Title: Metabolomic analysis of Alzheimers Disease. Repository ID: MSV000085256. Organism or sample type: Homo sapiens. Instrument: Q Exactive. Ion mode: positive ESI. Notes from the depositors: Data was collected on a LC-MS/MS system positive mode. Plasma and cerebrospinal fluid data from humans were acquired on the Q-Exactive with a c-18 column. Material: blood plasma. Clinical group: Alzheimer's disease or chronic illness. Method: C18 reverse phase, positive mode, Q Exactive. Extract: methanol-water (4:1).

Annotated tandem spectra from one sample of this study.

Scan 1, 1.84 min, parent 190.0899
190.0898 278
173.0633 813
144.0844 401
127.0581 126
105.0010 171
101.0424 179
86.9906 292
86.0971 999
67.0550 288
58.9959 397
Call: Likely formula C8H15NO2S ([M+H]+, ion C8H16NO2S+). Class: Carboxylic acids and derivatives.
Peak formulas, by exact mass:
- 58.9959: C2H3S+ loss of C6H13NO2
- 67.0550: C5H7+ loss of C3H9NO2S
- 86.0971: C5H12N+ loss of C3H4O2S
- 86.9906: C3H3OS+ loss of C5H13NO
- 101.0424: C5H9S+ loss of C3H7NO2
- 105.0010: C3H5O2S+ loss of C5H11N
- 127.0581: C7H11S+ loss of CH5NO2
- 144.0844: C7H14NS+ loss of CH2O2
- 173.0633: C8H13O2S+ loss of NH3
- 190.0898: precursor
Ranked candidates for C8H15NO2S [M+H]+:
- 2-(2-methylpropyl)-1,3-thiazolidine-4-carboxylic acid, CC(C)CC1NC(C(=O)O)CS1 (0.35)
- 2-butyl-1,3-thiazolidine-4-carboxylic acid, CCCCC1NC(C(=O)O)CS1 (0.17)
- 2-butan-2-yl-1,3-thiazolidine-4-carboxylic acid, CCC(C)C1NC(C(=O)O)CS1 (0.03)
- none of these (0.45)

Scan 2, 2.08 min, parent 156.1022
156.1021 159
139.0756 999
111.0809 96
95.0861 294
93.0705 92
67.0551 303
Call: The ion is C8H14NO2+.
Peak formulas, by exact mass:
- 67.0551: C5H7+ loss of C3H7NO2
- 93.0705: C7H9+ loss of CH5NO2
- 95.0861: C7H11+ loss of CH3NO2
- 111.0809: C7H11O+ loss of CH3NO
- 139.0756: C8H11O2+ loss of NH3
- 156.1021: precursor

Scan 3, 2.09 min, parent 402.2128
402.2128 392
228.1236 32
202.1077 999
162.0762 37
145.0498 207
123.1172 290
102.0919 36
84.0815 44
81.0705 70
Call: The ion is C19H32NO8+. Class: Carboxylic acids and derivatives.
Peak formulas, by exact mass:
- 81.0705: C6H9+
- 84.0815: C5H10N+
- 123.1172: C9H15+
- 145.0498: C6H9O4+
- 202.1077: C9H16NO4+
- 402.2128: precursor

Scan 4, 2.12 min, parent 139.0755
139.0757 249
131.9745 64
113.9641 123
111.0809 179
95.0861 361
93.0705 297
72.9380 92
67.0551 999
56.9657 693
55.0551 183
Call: The ion is C8H11O2+.
Peak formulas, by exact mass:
- 55.0551: C4H7+ loss of C4H4O2
- 67.0551: C5H7+ loss of C3H4O2
- 93.0705: C7H9+ loss of CH2O2
- 95.0861: C7H11+ loss of CO2
- 111.0809: C7H11O+ loss of CO
- 139.0757: precursor

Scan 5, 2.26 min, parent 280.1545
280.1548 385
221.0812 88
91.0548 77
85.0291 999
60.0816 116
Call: [M]+ of Phenylacetyl-carnitine (C15H22NO4); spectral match. C[N+](C)(C)CC(CC(=O)O)OC(=O)Cc1ccccc1.
Peak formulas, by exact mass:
- 60.0816: C3H10N+ protonated trimethylamine
- 85.0291: C4H5O2+ acylcarnitine marker
- 91.0548: C7H7+ benzyl/tropylium
- 221.0812: C12H13O4+ loss of C3H9N
- 280.1548: precursor

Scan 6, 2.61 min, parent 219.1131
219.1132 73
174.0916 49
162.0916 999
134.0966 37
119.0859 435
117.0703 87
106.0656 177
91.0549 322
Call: The ion is C12H15N2O2+.
Peak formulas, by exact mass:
- 91.0549: C7H7+ loss of C5H8N2O2
- 106.0656: C7H8N+ loss of C5H7NO2
- 117.0703: C9H9+ loss of C3H6N2O2
- 119.0859: C9H11+ loss of C3H4N2O2
- 162.0916: C10H12NO+ loss of C2H3NO
- 174.0916: C11H12NO+ loss of CH3NO
- 219.1132: precursor
Ranked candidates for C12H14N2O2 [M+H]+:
- Primidone, CCC1(c2ccccc2)C(O)=NCN=C1O (0.26)
- none of these (0.74)

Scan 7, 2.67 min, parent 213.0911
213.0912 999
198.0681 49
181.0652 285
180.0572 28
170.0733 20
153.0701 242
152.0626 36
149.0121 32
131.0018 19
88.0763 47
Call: The ion is C14H13O2+.
Peak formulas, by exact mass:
- 152.0626: C12H8+•
- 153.0701: C12H9+ loss of C2H4O2
- 181.0652: C13H9O+ loss of CH4O
- 198.0681: C13H10O2+•
- 213.0912: precursor

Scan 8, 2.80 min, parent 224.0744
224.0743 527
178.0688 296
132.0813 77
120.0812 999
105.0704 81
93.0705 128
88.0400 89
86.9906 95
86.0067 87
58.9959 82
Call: Likely formula C11H13NO2S ([M+H]+, ion C11H14NO2S+). Class: Carboxylic acids and derivatives.
Peak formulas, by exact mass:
- 58.9959: C2H3S+ loss of C9H11NO2
- 86.0067: C3H4NS+ loss of C8H10O2
- 86.9906: C3H3OS+ loss of C8H11NO
- 88.0400: C3H6NO2+ loss of C8H8S
- 93.0705: C7H9+ loss of C4H5NO2S
- 105.0704: C8H9+ loss of C3H5NO2S
- 120.0812: C8H10N+ loss of C3H4O2S
- 132.0813: C9H10N+ loss of C2H4O2S
- 178.0688: C10H12NS+ loss of CH2O2
- 224.0743: precursor
Ranked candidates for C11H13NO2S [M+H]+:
- 2-(4-methylphenyl)-1,3-thiazolidine-4-carboxylic acid, Cc1ccc(C2NC(C(=O)O)CS2)cc1 (0.40)
- 2-(2-methylphenyl)-1,3-thiazolidine-4-carboxylic acid, Cc1ccccc1C1NC(C(=O)O)CS1 (0.05)
- 2-(3-methylphenyl)-1,3-thiazolidine-4-carboxylic acid, Cc1cccc(C2NC(C(=O)O)CS2)c1 (0.05)
- none of these (0.50)

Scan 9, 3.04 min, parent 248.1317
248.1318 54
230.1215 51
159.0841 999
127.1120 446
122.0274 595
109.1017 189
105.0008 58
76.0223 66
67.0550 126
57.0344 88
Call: Likely formula C11H21NO3S ([M+H]+, ion C11H22NO3S+). Class: Carboxylic acids and derivatives.
Peak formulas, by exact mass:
- 57.0344: C3H5O+ loss of C8H17NO2S
- 67.0550: C5H7+ loss of C6H15NO3S
- 76.0223: C2H6NS+ loss of C9H16O3
- 105.0008: C3H5O2S+ loss of C8H17NO
- 109.1017: C8H13+ loss of C3H9NO3S
- 122.0274: C3H8NO2S+ loss of C8H14O
- 127.1120: C8H15O+ loss of C3H7NO2S
- 159.0841: C8H15OS+ loss of C3H7NO2
- 230.1215: C11H20NO2S+ loss of H2O
- 248.1318: precursor
Ranked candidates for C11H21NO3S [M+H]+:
- CCCCCC(=O)CCSCC(N)C(=O)O (in silico) (0.16)
- none of these (0.84)

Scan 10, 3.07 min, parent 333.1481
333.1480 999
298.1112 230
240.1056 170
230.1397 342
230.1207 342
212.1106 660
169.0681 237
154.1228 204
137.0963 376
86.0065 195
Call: Likely formula C14H24N2O5S ([M+H]+, ion C14H25N2O5S+). Class: Carboxylic acids and derivatives.
Peak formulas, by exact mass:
- 86.0065: C3H4NS+
- 137.0963: C9H13O+ loss of C5H12N2O4S
- 154.1228: C9H16NO+ loss of C5H9NO4S
- 169.0681: C9H13OS+ loss of C5H12N2O4
- 212.1106: C11H18NOS+ loss of C3H7NO4
- 230.1397: C11H20NO4+ loss of C3H5NOS
- 240.1056: C12H18NO2S+ loss of C2H7NO3
- 298.1112: C14H20NO4S+ loss of H2O + NH3
- 333.1480: precursor
Ranked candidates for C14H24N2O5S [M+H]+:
- O=C(O)CCCCCCCC1NC(C(=O)NCC(=O)O)CS1 (in silico) (0.17)
- none of these (0.83)

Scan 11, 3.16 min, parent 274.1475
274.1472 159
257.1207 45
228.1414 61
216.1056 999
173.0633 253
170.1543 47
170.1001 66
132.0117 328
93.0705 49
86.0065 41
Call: Likely formula C13H23NO3S ([M+H]+, ion C13H24NO3S+). Class: Carboxylic acids and derivatives.
Peak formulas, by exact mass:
- 86.0065: C3H4NS+ loss of C10H20O3
- 93.0705: C7H9+ loss of C6H15NO3S
- 132.0117: C4H6NO2S+ loss of C9H18O
- 170.1001: C9H16NS+ loss of C4H8O3
- 170.1543: C10H20NO+ loss of C3H4O2S
- 173.0633: C8H13O2S+ loss of C5H11NO
- 216.1056: C10H18NO2S+ loss of C3H6O
- 257.1207: C13H21O3S+ loss of NH3
- 274.1472: precursor

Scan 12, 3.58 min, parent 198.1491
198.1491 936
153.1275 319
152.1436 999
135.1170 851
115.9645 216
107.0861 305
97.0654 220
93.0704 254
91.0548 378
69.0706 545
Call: The ion is C11H20NO2+.
Peak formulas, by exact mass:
- 69.0706: C5H9+ loss of C6H11NO2
- 91.0548: C7H7+ loss of C4H13NO2
- 93.0704: C7H9+ loss of C4H11NO2
- 97.0654: C6H9O+ loss of C5H11NO
- 107.0861: C8H11+ loss of C3H9NO2
- 135.1170: C10H15+ loss of CH5NO2
- 152.1436: C10H18N+ loss of CH2O2
- 153.1275: C10H17O+ loss of CH3NO
- 198.1491: precursor
Ranked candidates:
- azacyclododecane-2,12-dione, O=C1CCCCCCCCCC(=O)N1 as [M+H]+ (0.09)
- 11-amino-11-oxoundecanoic acid, NC(=O)CCCCCCCCCC(=O)O as [M+H-H2O]+ (in silico) (0.03)
- none of these (0.88)

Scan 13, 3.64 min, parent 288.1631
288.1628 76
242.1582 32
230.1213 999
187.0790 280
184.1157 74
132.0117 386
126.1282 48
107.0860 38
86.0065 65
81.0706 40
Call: Likely formula C14H25NO3S ([M+H]+, ion C14H26NO3S+). Class: Carboxylic acids and derivatives.
Peak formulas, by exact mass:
- 81.0706: C6H9+
- 86.0065: C3H4NS+
- 126.1282: C8H16N+ loss of C6H10O3S
- 132.0117: C4H6NO2S+ loss of C10H20O
- 184.1157: C10H18NS+ loss of C4H8O3
- 187.0790: C9H15O2S+ loss of C5H11NO
- 230.1213: C11H20NO2S+ loss of C3H6O
- 288.1628: precursor

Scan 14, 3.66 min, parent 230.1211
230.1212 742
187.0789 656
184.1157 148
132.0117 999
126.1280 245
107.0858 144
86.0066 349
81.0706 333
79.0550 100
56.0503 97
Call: The ion is C11H20NO2S+. Class: Carboxylic acids and derivatives.
Peak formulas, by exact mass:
- 56.0503: C3H6N+ loss of C8H14O2S
- 79.0550: C6H7+ loss of C5H13NO2S
- 81.0706: C6H9+ loss of C5H11NO2S
- 86.0066: C3H4NS+ loss of C8H16O2
- 107.0858: C8H11+ loss of C3H9NO2S
- 126.1280: C8H16N+ loss of C3H4O2S
- 132.0117: C4H6NO2S+ loss of C7H14
- 184.1157: C10H18NS+ loss of CH2O2
- 187.0789: C9H15O2S+ loss of C2H5N
- 230.1212: precursor

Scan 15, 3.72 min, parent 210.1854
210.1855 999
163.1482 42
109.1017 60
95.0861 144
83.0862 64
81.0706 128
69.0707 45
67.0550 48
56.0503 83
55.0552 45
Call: The ion is C13H24NO+.
Peak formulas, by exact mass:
- 55.0552: C4H7+ loss of C9H17NO
- 56.0503: C3H6N+ loss of C10H18O
- 67.0550: C5H7+ loss of C8H17NO
- 69.0707: C5H9+ loss of C8H15NO
- 81.0706: C6H9+ loss of C7H15NO
- 83.0862: C6H11+ loss of C7H13NO
- 95.0861: C7H11+ loss of C6H13NO
- 109.1017: C8H13+ loss of C5H11NO
- 163.1482: C12H19+ loss of CH5NO
- 210.1855: precursor

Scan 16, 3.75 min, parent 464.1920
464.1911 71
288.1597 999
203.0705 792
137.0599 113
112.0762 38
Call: The ion is C23H30NO9+. Class: Organooxygen compounds.
Peak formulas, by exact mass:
- 137.0599: C8H9O2+
- 203.0705: C12H11O3+
- 288.1597: C17H22NO3+ loss of C6H8O6
- 464.1911: precursor

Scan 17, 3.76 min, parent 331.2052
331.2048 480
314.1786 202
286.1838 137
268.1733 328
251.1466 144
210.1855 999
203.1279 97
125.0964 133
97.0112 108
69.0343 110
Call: The ion is C16H31N2O3S+. Class: Carboxylic acids and derivatives.
Peak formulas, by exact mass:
- 69.0343: C4H5O+
- 97.0112: C5H5S+
- 125.0964: C8H13O+
- 210.1855: C13H24NO+ loss of C3H7NO2S
- 251.1466: C15H23OS+ loss of CH8N2O2
- 268.1733: C15H26NOS+ loss of CH5NO2
- 286.1838: C15H28NO2S+ loss of CH3NO
- 331.2048: precursor

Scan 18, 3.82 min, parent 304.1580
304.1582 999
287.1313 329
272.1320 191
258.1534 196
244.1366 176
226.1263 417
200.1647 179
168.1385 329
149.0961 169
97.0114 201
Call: Likely formula C14H25NO4S ([M+H]+, ion C14H26NO4S+). Class: Carboxylic acids and derivatives.
Peak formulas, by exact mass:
- 97.0114: C5H5S+
- 149.0961: C10H13O+ loss of C4H13NO3S
- 168.1385: C10H18NO+ loss of C4H8O3S
- 200.1647: C11H22NO2+ loss of C3H4O2S
- 226.1263: C12H20NOS+ loss of C2H6O3
- 244.1366: C12H22NO2S+ loss of C2H4O2
- 258.1534: C13H24NO2S+ loss of CH2O2
- 272.1320: C13H22NO3S+ loss of CH4O
- 304.1582: precursor
Ranked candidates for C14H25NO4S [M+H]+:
- COC(=O)CCCCCCCCC1NC(C(=O)O)CS1 (in silico) (0.21)
- none of these (0.79)

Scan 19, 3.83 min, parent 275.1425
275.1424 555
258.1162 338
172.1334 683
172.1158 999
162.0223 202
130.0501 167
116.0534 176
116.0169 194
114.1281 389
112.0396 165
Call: Likely formula C12H22N2O3S ([M+H]+, ion C12H23N2O3S+). Class: Carboxylic acids and derivatives.
Peak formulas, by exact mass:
- 112.0396: C5H6NO2+ loss of C7H17NOS
- 114.1281: C7H16N+ loss of C5H7NO3S
- 116.0169: C4H6NOS+ loss of C8H17NO2
- 116.0534: C5H10NS+ loss of C7H13NO3
- 130.0501: C5H8NO3+ loss of C7H15NS
- 162.0223: C5H8NO3S+ loss of C7H15N
- 172.1158: C9H18NS+ loss of C3H5NO3
- 172.1334: C9H18NO2+ loss of C3H5NOS
- 258.1162: C12H20NO3S+ loss of NH3
- 275.1424: precursor
Ranked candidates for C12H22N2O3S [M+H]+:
- CCCCCCC1NC(C(=O)NCC(=O)O)CS1 (in silico) (0.19)
- none of these (0.81)

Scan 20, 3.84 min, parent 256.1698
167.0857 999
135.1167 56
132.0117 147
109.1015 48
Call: The ion is C17H22NO+. Class: Benzene and substituted derivatives.
Peak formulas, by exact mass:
- 109.1015: C8H13+ loss of C9H9NO
- 135.1167: C10H15+ loss of C7H7NO
- 167.0857: C13H11+ loss of C4H11NO

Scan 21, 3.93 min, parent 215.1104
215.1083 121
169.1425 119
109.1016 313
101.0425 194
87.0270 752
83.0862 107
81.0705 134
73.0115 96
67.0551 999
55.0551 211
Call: The ion is C11H19O2S+.
Peak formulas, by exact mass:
- 55.0551: C4H7+ loss of C7H12O2S
- 67.0551: C5H7+ loss of C6H12O2S
- 73.0115: C3H5S+ loss of C8H14O2
- 81.0705: C6H9+ loss of C5H10O2S
- 83.0862: C6H11+ loss of C5H8O2S
- 87.0270: C4H7S+ loss of C7H12O2
- 101.0425: C5H9S+ loss of C6H10O2
- 109.1016: C8H13+ loss of C3H6O2S
Ranked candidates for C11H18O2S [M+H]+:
- C=CC(=O)OCCCCCCC1CS1 (in silico) (0.11)
- none of these (0.89)

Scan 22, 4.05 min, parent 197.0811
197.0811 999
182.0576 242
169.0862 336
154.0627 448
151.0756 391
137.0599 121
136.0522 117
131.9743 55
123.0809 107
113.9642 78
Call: Likely formula C10H12O4 ([M+H]+, ion C10H13O4+).
Peak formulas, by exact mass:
- 123.0809: C8H11O+ loss of C2H2O3
- 136.0522: C8H8O2+•
- 137.0599: C8H9O2+ loss of C2H4O2
- 151.0756: C9H11O2+ loss of CH2O2
- 154.0627: C8H10O3+•
- 169.0862: C9H13O3+ loss of CO
- 182.0576: C9H10O4+•
- 197.0811: precursor
Ranked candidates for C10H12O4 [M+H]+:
- 2,6-dimethoxy-3,5-dimethylcyclohexa-2,5-diene-1,4-dione, COC1=C(C)C(=O)C(C)=C(OC)C1=O (0.07)
- Aurantiogliocladin, COC1=C(OC)C(=O)C(C)=C(C)C1=O (0.05)
- 4,5-dimethoxy-3,6-dimethylcyclohexa-3,5-diene-1,2-dione, COC1=C(C)C(=O)C(=O)C(C)=C1OC (0.04)
- none of these (0.84)

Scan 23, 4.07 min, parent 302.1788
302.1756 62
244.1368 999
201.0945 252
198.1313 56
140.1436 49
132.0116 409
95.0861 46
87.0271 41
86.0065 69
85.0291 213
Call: Likely formula C15H27NO3S ([M+H]+, ion C15H28NO3S+). Class: Carboxylic acids and derivatives.
Peak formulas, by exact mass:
- 85.0291: C4H5O2+
- 86.0065: C3H4NS+
- 87.0271: C4H7S+
- 95.0861: C7H11+
- 132.0116: C4H6NO2S+ loss of C11H22O
- 140.1436: C9H18N+ loss of C6H10O3S
- 198.1313: C11H20NS+ loss of C4H8O3
- 201.0945: C10H17O2S+ loss of C5H11NO
- 244.1368: C12H22NO2S+ loss of C3H6O

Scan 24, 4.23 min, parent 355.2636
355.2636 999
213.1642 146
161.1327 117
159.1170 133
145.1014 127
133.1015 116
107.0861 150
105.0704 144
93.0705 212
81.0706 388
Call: The ion is C24H35O2+. Class: Steroids and steroid derivatives.
Peak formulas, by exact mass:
- 81.0706: C6H9+
- 93.0705: C7H9+
- 105.0704: C8H9+
- 107.0861: C8H11+
- 133.1015: C10H13+
- 145.1014: C11H13+
- 159.1170: C12H15+ loss of C12H20O2
- 161.1327: C12H17+ loss of C12H18O2
- 213.1642: C16H21+ loss of C8H14O2
- 355.2636: precursor
Ranked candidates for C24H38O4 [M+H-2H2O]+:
- Apocholic acid, CC(CCC(=O)O)C1CCC2=C3CCC4CC(O)CCC4(C)C3CC(O)C21C (0.17)
- CC(CCC(=O)O)C1CCC2C3C(O)CC4CCC=CC4(C)C3CC(O)C12C (0.11)
- none of these (0.72)

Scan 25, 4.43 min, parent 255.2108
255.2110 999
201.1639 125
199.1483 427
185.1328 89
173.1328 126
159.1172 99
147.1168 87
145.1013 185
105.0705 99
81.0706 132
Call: The ion is C19H27+.
Peak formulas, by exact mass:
- 81.0706: C6H9+ loss of C13H18
- 105.0705: C8H9+ loss of C11H18
- 145.1013: C11H13+ loss of C8H14
- 147.1168: C11H15+ loss of C8H12
- 159.1172: C12H15+ loss of C7H12
- 173.1328: C13H17+ loss of C6H10
- 185.1328: C14H17+ loss of C5H10
- 199.1483: C15H19+ loss of C4H8
- 201.1639: C15H21+ loss of C4H6
- 255.2110: precursor

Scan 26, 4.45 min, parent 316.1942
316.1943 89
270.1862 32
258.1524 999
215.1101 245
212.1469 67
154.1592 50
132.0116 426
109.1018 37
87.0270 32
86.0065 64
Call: Likely formula C16H29NO3S ([M+H]+, ion C16H30NO3S+). Class: Carboxylic acids and derivatives.
Peak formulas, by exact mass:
- 86.0065: C3H4NS+
- 132.0116: C4H6NO2S+ loss of C12H24O
- 154.1592: C10H20N+ loss of C6H10O3S
- 212.1469: C12H22NS+ loss of C4H8O3
- 215.1101: C11H19O2S+ loss of C5H11NO
- 258.1524: C13H24NO2S+ loss of C3H6O
- 316.1943: precursor

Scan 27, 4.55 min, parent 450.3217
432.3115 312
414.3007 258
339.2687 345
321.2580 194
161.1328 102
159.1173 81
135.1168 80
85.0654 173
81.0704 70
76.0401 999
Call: [M+H]+, C26H43NO5, CC(CCC(=O)NCC(=O)O)C1CCC2C3C(O)CC4CC(O)CCC4(C)C3CCC12C, Glycoursodeoxycholic acid [level 2] Could also be glycodeoxycholic acid (CC(CCC(=O)NCC(=O)O)C1CCC2C3CCC4CC(O)CCC4(C)C3CC(O)C12C). Belongs to Lipids and lipid-like molecules / Steroids and steroid derivatives.
Peak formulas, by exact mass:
- 76.0401: C2H6NO2+
- 81.0704: C6H9+
- 85.0654: C5H9O+
- 135.1168: C10H15+
- 159.1173: C12H15+
- 161.1328: C12H17+
- 321.2580: C24H33+ loss of C2H11NO5
- 339.2687: C24H35O+ loss of C2H9NO4
- 414.3007: C26H40NO3+ loss of 2 H2O
- 432.3115: C26H42NO4+ loss of H2O

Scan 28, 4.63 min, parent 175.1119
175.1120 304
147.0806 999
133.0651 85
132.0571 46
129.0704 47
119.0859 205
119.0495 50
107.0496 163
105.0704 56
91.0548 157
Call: The ion is C12H15O+.
Peak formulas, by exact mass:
- 91.0548: C7H7+ loss of C5H8O
- 105.0704: C8H9+ loss of C4H6O
- 107.0496: C7H7O+ loss of C5H8
- 119.0495: C8H7O+ loss of C4H8
- 119.0859: C9H11+ loss of C3H4O
- 129.0704: C10H9+ loss of C2H6O
- 133.0651: C9H9O+ loss of C3H6
- 147.0806: C10H11O+ loss of C2H4
- 175.1120: precursor

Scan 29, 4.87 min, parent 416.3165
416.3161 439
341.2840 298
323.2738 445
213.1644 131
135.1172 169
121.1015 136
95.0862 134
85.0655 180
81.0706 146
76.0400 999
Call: The ion is C26H42NO3+. Class: Steroids and steroid derivatives.
Peak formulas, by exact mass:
- 76.0400: C2H6NO2+
- 81.0706: C6H9+
- 85.0655: C5H9O+
- 95.0862: C7H11+
- 121.1015: C9H13+
- 135.1172: C10H15+
- 213.1644: C16H21+
- 323.2738: C24H35+ loss of C2H7NO3
- 416.3161: precursor

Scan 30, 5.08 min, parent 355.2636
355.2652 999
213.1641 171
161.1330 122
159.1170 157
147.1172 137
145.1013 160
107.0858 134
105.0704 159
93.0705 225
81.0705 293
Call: Likely formula C24H38O4 ([M+H-2H2O]+, ion C24H35O2+). Class: Steroids and steroid derivatives.
Peak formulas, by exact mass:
- 81.0705: C6H9+
- 93.0705: C7H9+
- 105.0704: C8H9+
- 107.0858: C8H11+
- 145.1013: C11H13+
- 147.1172: C11H15+
- 159.1170: C12H15+ loss of C12H20O2
- 161.1330: C12H17+ loss of C12H18O2
- 213.1641: C16H21+ loss of C8H14O2
- 355.2652: precursor
Ranked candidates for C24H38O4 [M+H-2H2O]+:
- CC(CCC(=O)O)C1CCC2C3C(O)CC4CCC=CC4(C)C3CC(O)C12C (0.07)
- Apocholic acid, CC(CCC(=O)O)C1CCC2=C3CCC4CC(O)CCC4(C)C3CC(O)C21C (0.06)
- none of these (0.87)
